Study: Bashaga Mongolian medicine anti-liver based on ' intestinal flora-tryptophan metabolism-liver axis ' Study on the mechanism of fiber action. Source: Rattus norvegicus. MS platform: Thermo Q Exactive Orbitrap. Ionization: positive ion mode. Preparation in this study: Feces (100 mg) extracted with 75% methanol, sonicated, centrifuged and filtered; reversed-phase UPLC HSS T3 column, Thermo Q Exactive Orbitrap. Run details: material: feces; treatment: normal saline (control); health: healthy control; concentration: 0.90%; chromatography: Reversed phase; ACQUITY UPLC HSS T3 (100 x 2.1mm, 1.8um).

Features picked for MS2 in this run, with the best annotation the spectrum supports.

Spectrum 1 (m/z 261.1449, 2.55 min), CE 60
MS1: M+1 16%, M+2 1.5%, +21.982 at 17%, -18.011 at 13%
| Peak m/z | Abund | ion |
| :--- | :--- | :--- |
| 55.0552 | 8 |  |
| 56.0504 | 8 |  |
| 58.0660 | 2 |  |
| 69.0708 | 13 | C5H9+ |
| 70.0659 | 6 | C4H8N+ |
| 84.0451 | 12 | C4H6NO+ |
| 84.0815 | 34 | C5H10N+ |
| 85.0848 | 4 |  |
| 86.0971 | 100 | C5H12N+ |
| 102.0554 | 3 | C4H8NO2+ |
| 130.0501 | 3 | C5H8NO3+ |
| 130.0866 | 2 | C6H12NO2+ |
| 148.0605 | 11 | C5H10NO4+ |
| 215.1398 | 3 | C10H19N2O3+ |
| 261.1450 | 3 | C11H21N2O5+ precursor |
Annotation: Tentative: Leu-Glu (C11H20N2O5, [M+H]+), CC(C)CC(N)C(=O)NC(CCC(=O)O)C(=O)O, or a close isomer.

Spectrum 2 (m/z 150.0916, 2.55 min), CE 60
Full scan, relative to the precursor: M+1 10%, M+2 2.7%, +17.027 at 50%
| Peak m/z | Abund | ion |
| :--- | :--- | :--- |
| 53.0395 | 2 | C4H5+ |
| 56.0504 | 1 | C3H6N+ |
| 61.0116 | 2 |  |
| 65.0394 | 1 | C5H5+ |
| 67.0551 | 2 | C5H7+ |
| 72.9380 | 4 |  |
| 79.0549 | 1 | C6H7+ |
| 80.0503 | 6 | C5H6N+ |
| 81.0581 | 1 |  |
| 90.9040 | 3 |  |
| 90.9482 | 2 |  |
| 94.0658 | 5 | C6H8N+ |
| 95.0499 | 2 | C6H7O+ |
| 104.0495 | 1 | C7H6N+ |
| 106.0655 | 1 | C7H8N+ |
| 108.0449 | 3 | C6H6NO+ |
| 109.0527 | 9 | C6H7NO+• |
| 120.0448 | 3 | C7H6NO+ |
| 122.0604 | 16 | C7H8NO+ |
| 126.0552 | 15 |  |
| 132.0444 | 1 |  |
| 150.0915 | 100 | C9H12NO+ precursor |
Annotation: The ion is C9H12NO+. Confidence 0.97.

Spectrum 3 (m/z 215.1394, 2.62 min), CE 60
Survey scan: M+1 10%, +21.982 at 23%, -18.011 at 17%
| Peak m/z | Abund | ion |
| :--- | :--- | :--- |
| 55.0552 | 41 | C4H7+ |
| 56.0505 | 10 | C3H6N+ |
| 57.0582 | 5 |  |
| 68.0503 | 6 | C4H6N+ |
| 69.0707 | 3 |  |
| 70.0660 | 100 | C4H8N+ |
| 72.0816 | 100 | C4H10N+ |
| 80.0502 | 5 | C5H6N+ |
| 82.0659 | 4 | C5H8N+ |
| 84.0450 | 3 |  |
| 84.0815 | 28 | C5H10N+ |
| 86.0971 | 7 | C5H12N+ |
| 91.0550 | 3 |  |
| 94.0658 | 3 |  |
| 95.0611 | 3 |  |
| 116.0711 | 68 | C5H10NO2+ |
| 126.0915 | 4 |  |
| 215.1391 | 18 | C10H19N2O3+ precursor |
Annotation: C10H19N2O3+; most likely C10H18N2O3 as [M+H]+. No structure assigned. Confidence 0.89.
Ranked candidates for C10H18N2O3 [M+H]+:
  6% 1-[2-(propylamino)acetyl]pyrrolidine-2-carboxylic acid, CCCNCC(=O)N1CCCC1C(=O)O
  5% Valylproline, CC(C)C(N)C(=O)N1CCCC1C(=O)O
  4% 1-[2-(propan-2-ylamino)acetyl]pyrrolidine-2-carboxylic acid, CC(C)NCC(=O)N1CCCC1C(=O)O
  85% not listed

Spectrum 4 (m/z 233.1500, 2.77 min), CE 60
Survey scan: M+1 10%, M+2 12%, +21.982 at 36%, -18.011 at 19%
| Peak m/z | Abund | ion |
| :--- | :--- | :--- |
| 55.0552 | 11 | C4H7+ |
| 56.0504 | 44 | C3H6N+ |
| 57.0344 | 11 | C3H5O+ |
| 58.0661 | 5 | C3H8N+ |
| 59.0502 | 3 |  |
| 69.0708 | 3 |  |
| 70.0660 | 3 |  |
| 74.0609 | 100 | C3H8NO+ |
| 75.0448 | 5 | C3H7O2+ |
| 81.0707 | 3 |  |
| 84.0452 | 3 |  |
| 84.0815 | 4 | C5H10N+ |
| 86.0971 | 30 | C5H12N+ |
| 132.1022 | 11 | C6H14NO2+ |
| 133.0762 | 14 | C8H9N2+ |
| 187.1443 | 5 | C9H19N2O2+ |
Annotation: C10H21N2O4+; most likely C10H20N2O4 as [M+H]+. No structure assigned. Class: Carboxylic acids and derivatives. Confidence 0.99.
Ranked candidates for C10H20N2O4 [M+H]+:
  8% Threonylleucine, CC(C)CC(NC(=O)C(N)C(C)O)C(=O)O
  4% Thr-Ile, CCC(C)C(NC(=O)C(N)C(C)O)C(=O)O
  88% not listed

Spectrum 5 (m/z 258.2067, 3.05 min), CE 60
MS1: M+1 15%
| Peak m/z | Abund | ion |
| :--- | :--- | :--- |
| 53.0395 | 2 |  |
| 55.0551 | 28 | C4H7+ |
| 56.0503 | 6 | C3H6N+ |
| 57.0344 | 2 |  |
| 58.0660 | 12 | C3H8N+ |
| 67.0551 | 29 | C5H7+ |
| 69.0707 | 11 | C5H9+ |
| 70.0660 | 61 | C4H8N+ |
| 71.0499 | 4 | C4H7O+ |
| 79.0549 | 14 | C6H7+ |
| 81.0706 | 45 | C6H9+ |
| 83.0862 | 6 | C6H11+ |
| 84.0814 | 4 | C5H10N+ |
| 91.0549 | 6 | C7H7+ |
| 93.0705 | 7 | C7H9+ |
| 95.0862 | 23 | C7H11+ |
| 96.0812 | 4 | C6H10N+ |
| 105.0704 | 5 | C8H9+ |
| 109.1015 | 4 | C8H13+ |
| 222.1855 | 28 | C14H24NO+ |
| 240.1958 | 57 |  |
| 258.2065 | 100 | C14H28NO3+ precursor |
Annotation: C14H28NO3+; most likely C14H27NO3 as [M+H]+. No structure assigned. Confidence 0.97.
Ranked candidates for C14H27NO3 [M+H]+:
  46% CC1NC(CCCCCCCC(=O)O)CCC1O
  54% not listed

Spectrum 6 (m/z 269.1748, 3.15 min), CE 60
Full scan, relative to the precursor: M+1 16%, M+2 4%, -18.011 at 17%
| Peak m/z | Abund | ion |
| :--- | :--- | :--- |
| 55.0552 | 57 | C4H7+ |
| 67.0551 | 81 | C5H7+ |
| 69.0342 | 24 | C4H5O+ |
| 69.0707 | 44 | C5H9+ |
| 71.0500 | 27 | C4H7O+ |
| 79.0550 | 57 | C6H7+ |
| 81.0706 | 100 | C6H9+ |
| 91.0549 | 78 | C7H7+ |
| 93.0705 | 83 | C7H9+ |
| 95.0498 | 32 | C6H7O+ |
| 95.0862 | 72 | C7H11+ |
| 105.0704 | 91 | C8H9+ |
| 107.0860 | 63 | C8H11+ |
| 109.1017 | 39 | C8H13+ |
| 119.0859 | 40 | C9H11+ |
| 131.0860 | 26 | C10H11+ |
| 133.1014 | 53 | C10H13+ |
| 135.0807 | 45 | C9H11O+ |
| 145.1012 | 24 | C11H13+ |
| 179.1068 | 41 | C11H15O2+ |
| 233.1539 | 42 |  |
| 269.1747 | 37 | C15H25O4+ precursor |
Annotation: The ion is C15H25O4+. Confidence 1.00.

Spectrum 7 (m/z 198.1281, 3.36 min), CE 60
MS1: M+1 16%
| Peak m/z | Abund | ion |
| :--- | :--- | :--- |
| 65.0395 | 5 | C5H5+ |
| 74.9384 | 4 |  |
| 91.0549 | 100 | C7H7+ |
| 115.9645 | 2 |  |
| 198.1282 | 2 | C14H16N+ precursor |
Annotation: The ion is C14H16N+. Confidence 1.00.

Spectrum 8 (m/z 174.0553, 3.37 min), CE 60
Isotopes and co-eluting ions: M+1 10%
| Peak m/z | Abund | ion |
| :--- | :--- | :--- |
| 91.0549 | 13 | C7H7+ |
| 95.0498 | 5 |  |
| 104.0500 | 9 | C7H6N+ |
| 117.0577 | 2 |  |
| 118.0656 | 7 | C8H8N+ |
| 119.0494 | 3 |  |
| 128.0498 | 52 | C9H6N+ |
| 129.0449 | 4 |  |
| 132.0447 | 16 | C8H6NO+ |
| 146.0602 | 100 | C9H8NO+ |
| 147.0636 | 4 |  |
Annotation: The ion is C10H8NO2+. Confidence 1.00.
Ranked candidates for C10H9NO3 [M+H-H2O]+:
  30% (2-oxo-2,3-dihydro-1H-indol-3-yl)acetic acid, O=C(O)CC1C(O)=Nc2ccccc21
  70% not listed

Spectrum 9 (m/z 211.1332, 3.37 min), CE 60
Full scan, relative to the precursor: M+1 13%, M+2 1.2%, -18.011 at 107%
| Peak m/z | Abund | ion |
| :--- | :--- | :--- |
| 55.0188 | 13 | C3H3O+ |
| 55.0552 | 30 | C4H7+ |
| 67.0551 | 68 | C5H7+ |
| 69.0707 | 34 | C5H9+ |
| 71.0500 | 25 | C4H7O+ |
| 79.0550 | 59 | C6H7+ |
| 81.0706 | 71 | C6H9+ |
| 83.0498 | 15 | C5H7O+ |
| 91.0549 | 83 | C7H7+ |
| 93.0705 | 39 | C7H9+ |
| 95.0498 | 37 | C6H7O+ |
| 105.0704 | 75 | C8H9+ |
| 107.0861 | 15 | C8H11+ |
| 109.0653 | 41 | C7H9O+ |
| 119.0858 | 17 | C9H11+ |
| 133.1014 | 100 | C10H13+ |
| 147.1169 | 21 | C11H15+ |
| 151.1119 | 59 | C10H15O+ |
| 155.0703 | 19 | C8H11O3+ |
| 175.1120 | 12 | C12H15O+ |
| 193.1226 | 26 | C12H17O2+ |
| 211.1320 | 19 | C12H19O3+ precursor |
Annotation: C12H19O3+; most likely C12H18O3 as [M+H]+. No structure assigned. Confidence 0.80.

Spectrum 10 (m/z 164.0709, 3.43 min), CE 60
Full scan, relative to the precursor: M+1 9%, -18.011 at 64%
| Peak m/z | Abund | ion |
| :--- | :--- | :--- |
| 55.0188 | 16 | C3H3O+ |
| 65.0395 | 2 |  |
| 91.0549 | 28 | C7H7+ |
| 94.0658 | 33 | C6H8N+ |
| 95.0496 | 7 | C6H7O+ |
| 100.0249 | 3 |  |
| 104.0501 | 13 | C7H6N+ |
| 117.0576 | 4 |  |
| 118.0656 | 25 | C8H8N+ |
| 119.0495 | 9 | C8H7O+ |
| 119.0864 | 2 |  |
| 122.0604 | 63 | C7H8NO+ |
| 123.0641 | 1 |  |
| 136.0759 | 8 | C8H10NO+ |
| 146.0603 | 11 | C9H8NO+ |
| 164.0708 | 100 | C9H10NO2+ precursor |
Annotation: C9H10NO2+; most likely C9H9NO2 as [M+H]+. No structure assigned. Confidence 0.95.
Ranked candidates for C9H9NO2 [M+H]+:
  25% O=C1CCc2cccc(O)c2N1
  11% 5-hydroxy-3,4-dihydro-2(1h)-quinolinone, O=C1CCc2c(O)cccc2N1
  6% O=C1CCc2cc(O)ccc2N1
  58% not listed

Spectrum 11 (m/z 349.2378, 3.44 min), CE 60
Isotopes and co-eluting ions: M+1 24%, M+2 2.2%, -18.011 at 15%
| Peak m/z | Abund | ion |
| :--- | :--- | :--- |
| 55.0552 | 30 | C4H7+ |
| 67.0551 | 57 | C5H7+ |
| 69.0708 | 14 | C5H9+ |
| 79.0550 | 63 | C6H7+ |
| 81.0706 | 65 | C6H9+ |
| 91.0549 | 100 | C7H7+ |
| 93.0705 | 43 | C7H9+ |
| 95.0497 | 21 | C6H7O+ |
| 95.0862 | 36 | C7H11+ |
| 105.0705 | 74 | C8H9+ |
| 107.0860 | 30 | C8H11+ |
| 117.0705 | 20 | C9H9+ |
| 119.0859 | 32 | C9H11+ |
| 128.0624 | 14 | C10H8+• |
| 129.0705 | 18 | C10H9+ |
| 131.0857 | 22 | C10H11+ |
| 133.1015 | 15 | C10H13+ |
| 143.0859 | 24 | C11H11+ |
| 145.1014 | 20 | C11H13+ |
| 147.1171 | 19 | C11H15+ |
| 159.1172 | 13 | C12H15+ |
| 349.2391 | 24 | C21H33O4+ precursor |
Annotation: The ion is C21H33O4+. Confidence 1.00.

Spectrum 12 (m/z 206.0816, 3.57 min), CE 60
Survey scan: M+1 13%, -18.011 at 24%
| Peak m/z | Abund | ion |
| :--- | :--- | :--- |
| 65.0395 | 2 |  |
| 79.0549 | 3 |  |
| 91.0549 | 20 | C7H7+ |
| 95.0499 | 3 |  |
| 103.0548 | 6 | C8H7+ |
| 105.0703 | 4 | C8H9+ |
| 115.0547 | 31 | C9H7+ |
| 117.0578 | 19 | C8H7N+• |
| 117.0702 | 4 | C9H9+ |
| 118.0655 | 87 | C8H8N+ (piece *c1c[nH]c2ccccc12) |
| 123.0445 | 3 |  |
| 130.0654 | 100 | C9H8N+ indolylmethyl (quinolinium) |
| 131.0739 | 8 |  |
| 132.0811 | 17 | C9H10N+ (piece *Cc1c[nH]c2ccccc12) |
| 142.0654 | 14 | C10H8N+ |
| 143.0733 | 12 | C10H9N+• |
| 144.0811 | 7 | C10H10N+ |
| 146.0601 | 22 | C9H8NO+ |
| 160.0759 | 22 | C10H10NO+ |
| 170.0602 | 24 | C11H8NO+ |
| 188.0707 | 21 | C11H10NO2+ |
| 206.0815 | 14 | C11H12NO3+ precursor |
Annotation: Level 2: Indolelactic acid | C11H11NO3 | [M+H]+ | O=C(O)C(O)Cc1c[nH]c2ccccc12 No standard was run, so an isomer is possible.

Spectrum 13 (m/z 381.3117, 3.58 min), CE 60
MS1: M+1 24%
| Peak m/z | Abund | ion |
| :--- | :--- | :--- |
| 55.0552 | 18 | C4H7+ |
| 67.0551 | 38 | C5H7+ |
| 69.0707 | 8 | C5H9+ |
| 72.0817 | 100 | C4H10N+ |
| 79.0550 | 23 | C6H7+ |
| 81.0707 | 23 | C6H9+ |
| 89.1080 | 14 | C4H13N2+ |
| 91.0549 | 29 | C7H7+ |
| 93.0706 | 10 | C7H9+ |
| 95.0498 | 8 | C6H7O+ |
| 95.0862 | 12 | C7H11+ |
| 98.0607 | 9 | C5H8NO+ |
| 105.0704 | 10 | C8H9+ |
| 107.0496 | 8 | C7H7O+ |
| 115.0548 | 5 | C9H7+ |
| 117.0703 | 10 | C9H9+ |
| 119.0860 | 6 | C9H11+ |
| 131.0859 | 8 | C10H11+ |
| 145.1014 | 4 | C11H13+ |
| 229.1952 | 4 |  |
| 346.2744 | 12 |  |
| 363.3009 | 14 |  |
Annotation: C22H41N2O3+; most likely C22H40N2O3 as [M+H]+. No structure assigned. Confidence 0.74.

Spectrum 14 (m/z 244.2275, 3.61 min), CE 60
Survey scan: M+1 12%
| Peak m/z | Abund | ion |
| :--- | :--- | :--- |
| 53.0395 | 3 |  |
| 55.0552 | 71 | C4H7+ |
| 57.0709 | 6 | C4H9+ |
| 58.0661 | 23 | C3H8N+ |
| 67.0551 | 3 |  |
| 79.0549 | 4 | C6H7+ |
| 81.0706 | 3 |  |
| 83.0863 | 9 | C6H11+ |
| 91.0551 | 5 | C7H7+ |
| 105.0704 | 3 |  |
| 114.1281 | 13 | C7H16N+ |
| 116.1437 | 10 | C7H18N+ |
| 128.1437 | 9 | C8H18N+ |
| 198.2218 | 91 | C13H28N+ |
| 199.2249 | 3 |  |
| 244.2273 | 100 | C14H30NO2+ precursor |
Annotation: C14H30NO2+; most likely C14H29NO2 as [M+H]+. No structure assigned. Confidence 0.99.
Ranked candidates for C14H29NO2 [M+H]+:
  8% 2-Amino-tetradecanoic acid, CCCCCCCCCCCCC(N)C(=O)O
  4% 2-(dimethylamino)-2-pentylheptanoic acid, CCCCCC(CCCCC)(C(=O)O)N(C)C
  88% not listed

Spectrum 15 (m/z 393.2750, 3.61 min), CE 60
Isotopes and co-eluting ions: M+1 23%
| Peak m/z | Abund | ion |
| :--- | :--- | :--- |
| 55.0552 | 19 | C4H7+ |
| 67.0551 | 34 | C5H7+ |
| 70.0660 | 100 | C4H8N+ |
| 79.0550 | 48 | C6H7+ |
| 81.0707 | 18 | C6H9+ |
| 87.0924 | 16 | C4H11N2+ |
| 88.0764 | 12 | C4H10NO+ |
| 91.0549 | 48 | C7H7+ |
| 93.0705 | 25 | C7H9+ |
| 95.0498 | 20 | C6H7O+ |
| 95.0861 | 10 | C7H11+ |
| 105.0704 | 27 | C8H9+ |
| 107.0858 | 9 | C8H11+ |
| 115.0547 | 9 | C9H7+ |
| 117.0702 | 15 | C9H9+ |
| 119.0858 | 11 | C9H11+ |
| 128.0626 | 11 | C10H8+• |
| 129.0700 | 13 | C10H9+ |
| 131.0858 | 11 | C10H11+ |
| 145.0647 | 9 | C10H9O+ |
| 328.2260 | 11 |  |
| 357.2531 | 16 |  |
Annotation: Best ion formula, uncertain: C22H37N2O4+. Confidence 0.65.

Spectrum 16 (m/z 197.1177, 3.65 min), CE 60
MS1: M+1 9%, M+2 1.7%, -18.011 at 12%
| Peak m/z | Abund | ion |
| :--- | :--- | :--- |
| 55.0552 | 38 | C4H7+ |
| 59.0502 | 14 | C3H7O+ |
| 67.0551 | 58 | C5H7+ |
| 69.0344 | 59 | C4H5O+ |
| 71.0500 | 100 | C4H7O+ |
| 72.9380 | 38 |  |
| 74.9384 | 42 |  |
| 79.0550 | 23 | C6H7+ |
| 81.0706 | 41 | C6H9+ |
| 83.0499 | 50 | C5H7O+ |
| 91.0549 | 27 | C7H7+ |
| 92.9488 | 15 |  |
| 95.0498 | 32 | C6H7O+ |
| 105.0703 | 20 | C8H9+ |
| 109.0653 | 22 | C7H9O+ |
| 109.1017 | 47 | C8H13+ |
| 113.0601 | 87 | C6H9O2+ |
| 115.9645 | 19 |  |
| 121.0287 | 14 |  |
| 137.0963 | 57 | C9H13O+ |
| 179.1066 | 17 |  |
| 197.1174 | 45 | C11H17O3+ precursor |
Annotation: The ion is C11H17O3+. Confidence 0.98.

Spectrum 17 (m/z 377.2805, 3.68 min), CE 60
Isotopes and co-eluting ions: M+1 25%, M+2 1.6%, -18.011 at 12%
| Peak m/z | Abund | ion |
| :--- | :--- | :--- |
| 55.0552 | 29 | C4H7+ |
| 67.0551 | 64 | C5H7+ |
| 72.0816 | 100 | C4H10N+ |
| 79.0550 | 82 | C6H7+ |
| 81.0707 | 33 | C6H9+ |
| 91.0549 | 84 | C7H7+ |
| 93.0706 | 46 | C7H9+ |
| 95.0498 | 29 | C6H7O+ |
| 95.0862 | 18 | C7H11+ |
| 105.0704 | 40 | C8H9+ |
| 107.0860 | 15 | C8H11+ |
| 115.0548 | 19 | C9H7+ |
| 117.0703 | 30 | C9H9+ |
| 128.0623 | 15 | C10H8+• |
| 129.0701 | 22 | C10H9+ |
| 131.0858 | 20 | C10H11+ |
| 141.0701 | 20 | C11H9+ |
| 145.0650 | 28 | C10H9O+ |
| 147.0806 | 18 | C10H11O+ |
| 155.0852 | 15 |  |
| 342.2433 | 37 |  |
| 359.2697 | 23 |  |
Annotation: Best ion formula, uncertain: C22H37N2O3+. Confidence 0.65.

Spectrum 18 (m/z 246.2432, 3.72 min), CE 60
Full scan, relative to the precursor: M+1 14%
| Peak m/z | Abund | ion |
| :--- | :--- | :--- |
| 55.0187 | 1 |  |
| 55.0551 | 2 | C4H7+ |
| 57.0708 | 20 | C4H9+ |
| 58.0661 | 2 |  |
| 67.0551 | 2 | C5H7+ |
| 70.0660 | 31 |  |
| 71.0864 | 2 | C5H11+ |
| 79.0552 | 3 | C6H7+ |
| 81.0707 | 1 |  |
| 88.0764 | 23 |  |
| 91.0550 | 3 |  |
| 95.0498 | 1 |  |
| 102.0919 | 5 |  |
| 103.0547 | 1 |  |
| 105.0704 | 2 |  |
| 106.0867 | 9 |  |
| 117.0703 | 1 |  |
| 131.0860 | 1 |  |
| 145.1014 | 1 |  |
| 202.2167 | 1 |  |
| 228.2331 | 6 | C14H30NO+ |
| 246.2430 | 100 | C14H32NO2+ precursor |
Annotation: The ion is C14H32NO2+. Confidence 1.00.

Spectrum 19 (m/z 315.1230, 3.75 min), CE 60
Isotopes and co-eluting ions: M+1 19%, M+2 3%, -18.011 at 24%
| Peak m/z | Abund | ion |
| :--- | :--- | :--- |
| 53.0395 | 7 | C4H5+ |
| 55.0188 | 9 | C3H3O+ |
| 67.0551 | 13 | C5H7+ |
| 68.9979 | 9 | C3HO2+ |
| 79.0550 | 24 | C6H7+ |
| 81.0707 | 7 | C6H9+ |
| 91.0549 | 17 | C7H7+ |
| 95.0498 | 24 | C6H7O+ |
| 103.0547 | 15 | C8H7+ |
| 105.0455 | 6 |  |
| 105.0704 | 55 | C8H9+ |
| 107.0496 | 52 | C7H7O+ |
| 115.0548 | 11 | C9H7+ |
| 117.0702 | 7 | C9H9+ |
| 121.0652 | 7 | C8H9O+ |
| 123.0445 | 42 | C7H7O2+ |
| 133.0650 | 100 | C9H9O+ |
| 145.0650 | 23 | C10H9O+ |
| 149.0599 | 22 | C9H9O2+ |
| 161.0597 | 7 | C10H9O2+ |
| 165.0548 | 6 | C9H9O3+ |
| 279.1015 | 8 |  |
Annotation: C18H19O5+; most likely C18H18O5 as [M+H]+. No structure assigned. Confidence 0.81.
Ranked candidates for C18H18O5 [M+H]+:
  15% 5-Hydroxyenterolactone, O=C1OCC(Cc2cccc(O)c2)C1Cc1cc(O)cc(O)c1
  5% O=C1OCC(C(O)c2cccc(O)c2)C1Cc1cccc(O)c1
  4% 6-Hydroxyenterolactone, O=C1OCC(Cc2cccc(O)c2)C1Cc1cc(O)ccc1O
  3% 2-Hydroxyenterolactone, O=C1OCC(Cc2cccc(O)c2)C1Cc1cccc(O)c1O
  73% not listed

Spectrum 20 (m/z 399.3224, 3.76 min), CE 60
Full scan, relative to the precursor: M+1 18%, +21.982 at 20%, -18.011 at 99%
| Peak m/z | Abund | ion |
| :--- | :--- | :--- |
| 55.0552 | 9 | C4H7+ |
| 58.0661 | 12 | C3H8N+ |
| 67.0551 | 26 | C5H7+ |
| 68.0504 | 3 |  |
| 69.0707 | 6 | C5H9+ |
| 70.0660 | 100 | C4H8N+ |
| 72.0816 | 9 | C4H10N+ |
| 79.0550 | 15 | C6H7+ |
| 81.0707 | 19 | C6H9+ |
| 88.0764 | 7 | C4H10NO+ |
| 91.0548 | 15 | C7H7+ |
| 93.0705 | 9 | C7H9+ |
| 95.0496 | 6 | C6H7O+ |
| 95.0862 | 12 | C7H11+ |
| 105.0704 | 7 | C8H9+ |
| 107.0859 | 6 | C8H11+ |
| 109.1018 | 4 |  |
| 119.0859 | 4 | C9H11+ |
| 121.1013 | 3 |  |
| 316.2639 | 6 |  |
| 334.2737 | 4 |  |
| 363.3014 | 9 | C22H39N2O2+ |
Annotation: C22H43N2O4+; most likely C22H42N2O4 as [M+H]+. No structure assigned. Confidence 0.89.

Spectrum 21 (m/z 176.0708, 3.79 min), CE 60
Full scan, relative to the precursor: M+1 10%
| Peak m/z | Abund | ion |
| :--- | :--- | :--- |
| 95.0498 | 3 |  |
| 103.0548 | 16 | C8H7+ |
| 130.0654 | 100 | C9H8N+ |
| 131.0689 | 3 |  |
| 176.0707 | 5 | C10H10NO2+ precursor |
Annotation: C10H10NO2+; most likely C10H9NO2 as [M+H]+. No structure assigned. Confidence 0.98.
Ranked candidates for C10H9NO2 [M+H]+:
  23% Indole-3-acetic acid, O=C(O)Cc1c[nH]c2ccccc12
  4% 3,4-dihydroisoquinoline-1-carboxylic acid, O=C(O)C1=NCCc2ccccc21
  73% not listed

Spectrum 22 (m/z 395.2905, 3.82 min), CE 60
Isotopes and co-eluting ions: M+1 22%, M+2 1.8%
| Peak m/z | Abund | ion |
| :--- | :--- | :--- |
| 55.0188 | 10 | C3H3O+ |
| 55.0552 | 12 | C4H7+ |
| 67.0551 | 49 | C5H7+ |
| 69.0707 | 10 | C5H9+ |
| 70.0660 | 100 | C4H8N+ |
| 79.0550 | 21 | C6H7+ |
| 81.0706 | 31 | C6H9+ |
| 87.0924 | 16 | C4H11N2+ |
| 88.0765 | 10 | C4H10NO+ |
| 91.0549 | 28 | C7H7+ |
| 93.0704 | 9 | C7H9+ |
| 95.0499 | 8 | C6H7O+ |
| 95.0862 | 11 | C7H11+ |
| 105.0705 | 18 | C8H9+ |
| 117.0704 | 10 | C9H9+ |
| 119.0859 | 10 | C9H11+ |
| 128.0624 | 9 |  |
| 129.0703 | 9 | C10H9+ |
| 147.0804 | 9 | C10H11O+ |
| 330.2429 | 13 |  |
| 359.2697 | 15 |  |
| 377.2790 | 9 |  |
Annotation: Best ion formula, uncertain: C22H39N2O4+. Confidence 0.69.

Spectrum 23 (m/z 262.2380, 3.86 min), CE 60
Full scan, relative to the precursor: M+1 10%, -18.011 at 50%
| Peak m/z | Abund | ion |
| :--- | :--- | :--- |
| 51.9409 | 4 |  |
| 55.0551 | 8 | C4H7+ |
| 56.0504 | 28 | C3H6N+ |
| 56.9657 | 18 |  |
| 57.0708 | 24 | C4H9+ |
| 58.0660 | 6 | C3H8N+ |
| 67.0554 | 7 | C5H7+ |
| 74.0609 | 18 | C3H8NO+ |
| 79.0549 | 8 | C6H7+ |
| 81.0702 | 4 |  |
| 88.0763 | 100 | C4H10NO+ |
| 91.0547 | 27 | C7H7+ |
| 93.0709 | 8 | C7H9+ |
| 95.0498 | 6 | C6H7O+ |
| 95.0862 | 4 | C7H11+ |
| 103.0550 | 5 |  |
| 105.0703 | 15 | C8H9+ |
| 118.0860 | 7 | C5H12NO2+ |
| 119.0855 | 4 | C9H11+ |
| 122.0808 | 6 |  |
| 214.2171 | 39 | C13H28NO+ |
| 262.2382 | 73 | C14H32NO3+ precursor |
Annotation: The ion is C14H32NO3+. This ion alone may not settle the call. Confidence 0.95.

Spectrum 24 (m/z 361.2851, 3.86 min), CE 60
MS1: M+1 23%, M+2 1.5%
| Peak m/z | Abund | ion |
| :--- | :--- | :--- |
| 55.0188 | 16 | C3H3O+ |
| 55.0552 | 31 | C4H7+ |
| 67.0551 | 100 | C5H7+ |
| 69.0707 | 18 | C5H9+ |
| 72.0816 | 81 | C4H10N+ |
| 79.0550 | 47 | C6H7+ |
| 81.0706 | 62 | C6H9+ |
| 91.0549 | 60 | C7H7+ |
| 93.0706 | 17 | C7H9+ |
| 95.0497 | 17 | C6H7O+ |
| 105.0704 | 37 | C8H9+ |
| 107.0497 | 14 | C7H7O+ |
| 117.0704 | 23 | C9H9+ |
| 119.0859 | 18 | C9H11+ |
| 128.0624 | 17 | C10H8+• |
| 129.0701 | 21 | C10H9+ |
| 131.0853 | 12 | C10H11+ |
| 147.0806 | 22 | C10H11O+ |
| 175.0755 | 11 | C11H11O2+ |
| 245.1900 | 12 |  |
| 344.2579 | 32 |  |
| 361.2854 | 16 | C22H37N2O2+ precursor |
Annotation: Best ion formula, uncertain: C22H37N2O2+. Confidence 0.81.

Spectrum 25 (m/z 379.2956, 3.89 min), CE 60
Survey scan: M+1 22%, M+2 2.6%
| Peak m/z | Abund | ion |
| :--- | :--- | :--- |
| 55.0187 | 16 | C3H3O+ |
| 55.0552 | 25 | C4H7+ |
| 67.0551 | 88 | C5H7+ |
| 69.0709 | 17 | C5H9+ |
| 72.0816 | 100 | C4H10N+ |
| 79.0551 | 49 | C6H7+ |
| 81.0707 | 63 | C6H9+ |
| 91.0549 | 53 | C7H7+ |
| 93.0705 | 18 | C7H9+ |
| 105.0704 | 34 | C8H9+ |
| 107.0497 | 14 | C7H7O+ |
| 117.0702 | 15 | C9H9+ |
| 119.0859 | 15 | C9H11+ |
| 128.0624 | 17 | C10H8+• |
| 129.0701 | 19 | C10H9+ |
| 133.0650 | 13 | C9H9O+ |
| 135.0805 | 12 | C9H11O+ |
| 143.0859 | 12 | C11H11+ |
| 147.0809 | 25 | C10H11O+ |
| 273.1869 | 14 |  |
| 344.2585 | 44 |  |
| 361.2852 | 41 |  |
Annotation: Best ion formula, uncertain: C22H39N2O3+. This ion alone may not settle the call. Confidence 0.71.
